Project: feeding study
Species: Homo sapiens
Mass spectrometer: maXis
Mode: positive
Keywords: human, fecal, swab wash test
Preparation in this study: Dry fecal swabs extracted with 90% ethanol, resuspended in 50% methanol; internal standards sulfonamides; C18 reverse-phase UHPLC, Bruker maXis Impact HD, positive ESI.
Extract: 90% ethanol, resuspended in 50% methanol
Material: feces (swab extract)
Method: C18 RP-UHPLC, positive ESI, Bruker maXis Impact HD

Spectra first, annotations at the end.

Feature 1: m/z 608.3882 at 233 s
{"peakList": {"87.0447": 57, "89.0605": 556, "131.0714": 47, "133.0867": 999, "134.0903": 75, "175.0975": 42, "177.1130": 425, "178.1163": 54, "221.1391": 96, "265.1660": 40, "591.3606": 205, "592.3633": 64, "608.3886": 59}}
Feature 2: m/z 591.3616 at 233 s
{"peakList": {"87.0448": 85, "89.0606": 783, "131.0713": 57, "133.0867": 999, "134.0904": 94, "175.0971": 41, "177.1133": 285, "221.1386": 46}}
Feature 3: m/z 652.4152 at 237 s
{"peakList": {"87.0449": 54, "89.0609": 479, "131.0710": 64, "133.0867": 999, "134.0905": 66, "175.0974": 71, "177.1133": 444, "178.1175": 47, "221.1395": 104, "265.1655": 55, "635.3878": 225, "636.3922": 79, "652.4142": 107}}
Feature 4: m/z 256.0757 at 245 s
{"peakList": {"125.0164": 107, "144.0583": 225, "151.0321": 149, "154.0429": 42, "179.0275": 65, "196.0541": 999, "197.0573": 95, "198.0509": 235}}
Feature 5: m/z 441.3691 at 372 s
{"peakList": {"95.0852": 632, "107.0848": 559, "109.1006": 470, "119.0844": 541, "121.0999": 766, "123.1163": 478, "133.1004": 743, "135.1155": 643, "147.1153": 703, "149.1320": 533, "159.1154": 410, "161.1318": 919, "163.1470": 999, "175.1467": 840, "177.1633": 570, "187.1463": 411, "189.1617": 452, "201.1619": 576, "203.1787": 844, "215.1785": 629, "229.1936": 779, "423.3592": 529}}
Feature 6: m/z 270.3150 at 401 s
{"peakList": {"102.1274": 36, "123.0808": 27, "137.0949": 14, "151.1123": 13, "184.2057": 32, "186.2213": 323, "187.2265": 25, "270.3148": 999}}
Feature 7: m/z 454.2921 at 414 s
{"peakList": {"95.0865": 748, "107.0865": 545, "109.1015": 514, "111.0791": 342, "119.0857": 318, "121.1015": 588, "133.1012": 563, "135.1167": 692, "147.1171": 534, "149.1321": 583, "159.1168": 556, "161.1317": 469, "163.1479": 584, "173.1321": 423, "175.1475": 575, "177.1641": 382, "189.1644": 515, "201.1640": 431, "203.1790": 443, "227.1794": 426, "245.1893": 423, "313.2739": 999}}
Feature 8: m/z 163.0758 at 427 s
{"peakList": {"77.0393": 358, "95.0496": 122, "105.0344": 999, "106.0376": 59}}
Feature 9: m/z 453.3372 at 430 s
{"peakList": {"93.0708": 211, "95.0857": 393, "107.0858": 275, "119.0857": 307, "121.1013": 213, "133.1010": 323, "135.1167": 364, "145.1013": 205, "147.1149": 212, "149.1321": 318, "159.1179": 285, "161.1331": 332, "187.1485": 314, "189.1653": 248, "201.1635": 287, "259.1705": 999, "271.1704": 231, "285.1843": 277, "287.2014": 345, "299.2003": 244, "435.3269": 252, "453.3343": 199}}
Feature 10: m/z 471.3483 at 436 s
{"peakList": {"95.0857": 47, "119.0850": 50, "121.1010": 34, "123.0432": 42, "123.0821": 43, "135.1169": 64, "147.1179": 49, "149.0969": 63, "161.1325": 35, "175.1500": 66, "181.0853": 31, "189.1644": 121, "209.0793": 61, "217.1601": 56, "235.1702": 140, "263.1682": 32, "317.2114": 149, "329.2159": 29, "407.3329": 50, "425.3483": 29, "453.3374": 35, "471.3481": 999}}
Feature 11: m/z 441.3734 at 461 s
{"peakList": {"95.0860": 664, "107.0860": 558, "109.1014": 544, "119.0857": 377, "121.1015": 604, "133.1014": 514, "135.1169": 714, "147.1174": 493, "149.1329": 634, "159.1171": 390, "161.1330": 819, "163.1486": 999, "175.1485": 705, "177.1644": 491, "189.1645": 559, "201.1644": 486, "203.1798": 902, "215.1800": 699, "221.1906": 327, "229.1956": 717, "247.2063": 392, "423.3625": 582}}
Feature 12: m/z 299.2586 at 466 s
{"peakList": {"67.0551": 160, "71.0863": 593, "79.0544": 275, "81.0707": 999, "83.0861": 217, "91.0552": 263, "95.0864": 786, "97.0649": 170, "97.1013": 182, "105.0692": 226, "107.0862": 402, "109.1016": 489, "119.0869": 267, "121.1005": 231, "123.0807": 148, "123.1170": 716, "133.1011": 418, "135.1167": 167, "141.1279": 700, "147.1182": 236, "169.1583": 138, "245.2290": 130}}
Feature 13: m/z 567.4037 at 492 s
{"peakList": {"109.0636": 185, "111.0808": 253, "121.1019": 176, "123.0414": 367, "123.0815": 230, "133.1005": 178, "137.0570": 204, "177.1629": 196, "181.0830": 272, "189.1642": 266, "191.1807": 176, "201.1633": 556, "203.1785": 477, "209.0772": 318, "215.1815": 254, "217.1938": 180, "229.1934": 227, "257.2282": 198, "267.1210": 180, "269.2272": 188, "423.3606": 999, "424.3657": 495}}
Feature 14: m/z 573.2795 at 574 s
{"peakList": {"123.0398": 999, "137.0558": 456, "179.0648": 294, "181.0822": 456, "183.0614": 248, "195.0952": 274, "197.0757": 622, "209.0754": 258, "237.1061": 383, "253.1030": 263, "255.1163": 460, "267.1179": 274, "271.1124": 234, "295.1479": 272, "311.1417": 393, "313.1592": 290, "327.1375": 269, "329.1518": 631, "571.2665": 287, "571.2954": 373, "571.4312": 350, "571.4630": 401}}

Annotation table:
1 (608.3882): [M+NH4]+ of C26H54O14. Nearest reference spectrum HO-PEG13-OH, OCCOCCOCCOCCOCCOCCOCCOCCOCCOCCOCCOCCOCCO; the fit is partial, so an isomer is as likely.
Assigned peaks: 87.0447 C4H7O2+ | 89.0605 C4H9O2+ | 133.0867 C6H13O3+ | 177.1130 C8H17O4+ | 221.1391 C10H21O5+ | 265.1660 C12H25O6+ | 608.3886 C26H58NO14+ precursor
2 (591.3616): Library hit: HO-PEG13-OH; C26H54O14; [M+H]+; OCCOCCOCCOCCOCCOCCOCCOCCOCCOCCOCCOCCOCCO. Possibly an in-source product of 1.
Assigned peaks: 87.0448 C4H7O2+ | 89.0606 C4H9O2+ (piece *CCOCCO) | 131.0713 C6H11O3+ | 133.0867 C6H13O3+ (piece *CCOCCOCCO) | 175.0971 C8H15O4+ | 177.1133 C8H17O4+ (piece *CCOCCOCCOCCO) | 221.1386 C10H21O5+ (piece *CCOCCOCCOCCOCCO)
3 (652.4152): Level 3: C28H58O15 | [M+NH4]+ | HO-PEG14-OH or isomer | OCCOCCOCCOCCOCCOCCOCCOCCOCCOCCOCCOCCOCCOCCO.
Assigned peaks: 87.0449 C4H7O2+ | 89.0609 C4H9O2+ | 131.0710 C6H11O3+ | 133.0867 C6H13O3+ | 175.0974 C8H15O4+ | 177.1133 C8H17O4+ | 221.1395 C10H21O5+ | 635.3878 C28H59O15+ | 652.4142 C28H62NO15+ precursor
4 (256.0757): C12H15ClNO3+; most likely C12H14ClNO3 as [M+H]+. No structure assigned. Confidence 1.00.
Ranked candidates for C12H14ClNO3 [M+H]+: 4-acetamido-3-(4-chlorophenyl)butanoic acid, CC(=O)NCC(CC(=O)O)c1ccc(Cl)cc1, p=38% | not listed, p=62%
Assigned peaks: 125.0164 C7H6Cl+ | 144.0583 C7H11ClN+ | 151.0321 C9H8Cl+ | 154.0429 C8H9ClN+ | 179.0275 C10H8ClO+ | 196.0541 C10H11ClNO+
5 (441.3691): Level 2: Soyaspongenol C | C30H48O2 | [M+H]+ | CC1(C)C=CC2(C)CCC3(C)C(=CCC4C5(C)CCC(O)C(C)(CO)C5CCC43C)C2C1. Belongs to Lipids and lipid-like molecules > Prenol lipids.
Assigned peaks: 95.0852 C7H11+ | 107.0848 C8H11+ | 109.1006 C8H13+ | 119.0844 C9H11+ | 121.0999 C9H13+ | 123.1163 C9H15+ | 133.1004 C10H13+ | 135.1155 C10H15+ | 147.1153 C11H15+ | 149.1320 C11H17+ | 159.1154 C12H15+ | 161.1318 C12H17+ | 163.1470 C12H19+ | 175.1467 C13H19+ | 177.1633 C13H21+ | 187.1463 C14H19+ | 201.1619 C15H21+ | 203.1787 C15H23+ | 215.1785 C16H23+ | 229.1936 C17H25+ | 423.3592 C30H47O+
6 (270.3150): Ion formula C18H40N+; adduct and structure open. Likely class: Organonitrogen compounds.
Assigned peaks: 102.1274 C6H16N+ | 184.2057 C12H26N+ | 186.2213 C12H28N+ | 270.3148 C18H40N+ precursor
7 (454.2921): Fragments are those of a lysophosphatidylethanolamine. Mass fits LPE 16:0, C21H44NO7P, as [M+H]+. Branching and the place of the chain on the backbone are not determined.
Assigned peaks: 95.0865 C7H11+ | 107.0865 C8H11+ | 109.1015 C8H13+ | 111.0791 C7H11O+ | 119.0857 C9H11+ | 121.1015 C9H13+ | 133.1012 C10H13+ | 135.1167 C10H15+ | 147.1171 C11H15+ | 149.1321 C11H17+ | 159.1168 C12H15+ | 161.1317 C12H17+ | 163.1479 C12H19+ | 173.1321 C13H17+ | 175.1475 C13H19+ | 177.1641 C13H21+ | 189.1644 C14H21+ | 201.1640 C15H21+ | 203.1790 C15H23+ | 227.1794 C17H23+ | 245.1893 C17H25O+ | 313.2739 C19H37O3+
8 (163.0758): Ion formula C10H11O2+; adduct and structure open.
Assigned peaks: 77.0393 C6H5+ | 95.0496 C6H7O+ | 105.0344 C7H5O+
9 (453.3372): Ion formula C30H45O3+; adduct and structure open. Confidence 1.00.
Assigned peaks: 93.0708 C7H9+ | 95.0857 C7H11+ | 107.0858 C8H11+ | 119.0857 C9H11+ | 121.1013 C9H13+ | 133.1010 C10H13+ | 135.1167 C10H15+ | 145.1013 C11H13+ | 149.1321 C11H17+ | 159.1179 C12H15+ | 161.1331 C12H17+ | 187.1485 C14H19+ | 189.1653 C14H21+ | 201.1635 C15H21+ | 259.1705 C17H23O2+ | 271.1704 C18H23O2+ | 285.1843 C19H25O2+ | 287.2014 C19H27O2+ | 299.2003 C20H27O2+ | 435.3269 C30H43O2+ | 453.3343 C30H45O3+ precursor
10 (471.3483): Level 3: C30H46O4 | [M+H]+ | enoxolone or isomer | CC1(C(=O)O)CCC2(C)CCC3(C)C(=CC(=O)C4C5(C)CCC(O)C(C)(C)C5CCC43C)C2C1 The isomer CC1(C(=O)O)CCC2(C)CCC3(C)C(=C2C1)CC(=O)C1C2(C)CCC(O)C(C)(C)C2CCC13C fits about as well. Belongs to Lipids and lipid-like molecules / Prenol lipids.
Assigned peaks: 95.0857 C7H11+ | 119.0850 C9H11+ | 121.1010 C9H13+ | 135.1169 C10H15+ | 147.1179 C11H15+ | 149.0969 C10H13O+ | 161.1325 C12H17+ | 175.1500 C13H19+ | 189.1644 C14H21+ | 217.1601 C15H21O+ | 235.1702 C15H23O2+ | 317.2114 C20H29O3+ | 407.3329 C29H43O+ | 453.3374 C30H45O3+ | 471.3481 C30H47O4+ precursor
11 (441.3734): Neutral formula C30H48O2 ([M+H]+); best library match Soyaspongenol C, SMILES CC1(C)C=CC2(C)CCC3(C)C(=CCC4C5(C)CCC(O)C(C)(CO)C5CCC43C)C2C1. Belongs to Prenol lipids.
Assigned peaks: 95.0860 C7H11+ | 107.0860 C8H11+ | 109.1014 C8H13+ | 119.0857 C9H11+ | 121.1015 C9H13+ | 133.1014 C10H13+ | 135.1169 C10H15+ | 147.1174 C11H15+ | 149.1329 C11H17+ | 159.1171 C12H15+ | 161.1330 C12H17+ | 163.1486 C12H19+ | 175.1485 C13H19+ | 177.1644 C13H21+ | 189.1645 C14H21+ | 201.1644 C15H21+ | 203.1798 C15H23+ | 215.1800 C16H23+ | 221.1906 C15H25O+ | 229.1956 C17H25+ | 247.2063 C17H27O+ | 423.3625 C30H47O+
12 (299.2586): Ion formula C18H35O3+; adduct and structure open. Likely class: Fatty Acyls. Confidence 1.00.
Assigned peaks: 67.0551 C5H7+ | 71.0863 C5H11+ | 79.0544 C6H7+ | 81.0707 C6H9+ | 83.0861 C6H11+ | 91.0552 C7H7+ | 95.0864 C7H11+ | 97.0649 C6H9O+ | 97.1013 C7H13+ | 105.0692 C8H9+ | 107.0862 C8H11+ | 109.1016 C8H13+ | 119.0869 C9H11+ | 121.1005 C9H13+ | 123.0807 C8H11O+ | 123.1170 C9H15+ | 133.1011 C10H13+ | 135.1167 C10H15+ | 141.1279 C9H17O+ | 147.1182 C11H15+ | 169.1583 C11H21O+ | 245.2290 C18H29+
13 (567.4037): Ion formula C36H55O5+; adduct and structure open. Confidence 1.00.
Assigned peaks: 109.0636 C7H9O+ | 111.0808 C7H11O+ | 121.1019 C9H13+ | 123.0815 C8H11O+ | 133.1005 C10H13+ | 177.1629 C13H21+ | 189.1642 C14H21+ | 191.1807 C14H23+ | 201.1633 C15H21+ | 203.1785 C15H23+ | 215.1815 C16H23+ | 217.1938 C16H25+ | 229.1934 C17H25+ | 257.2282 C19H29+ | 267.1210 C14H19O5+ | 269.2272 C20H29+ | 423.3606 C30H47O+
14 (573.2795): Level 4: C34H37FN2O5 | [M+H]+.
Assigned peaks: 123.0398 C2H7N2O4+ | 137.0558 C3H9N2O4+ | 179.0648 C5H11N2O5+ | 181.0822 C5H13N2O5+ | 183.0614 C13H8F+ | 195.0952 C10H12FN2O+ | 197.0757 C14H10F+ | 209.0754 C15H10F+
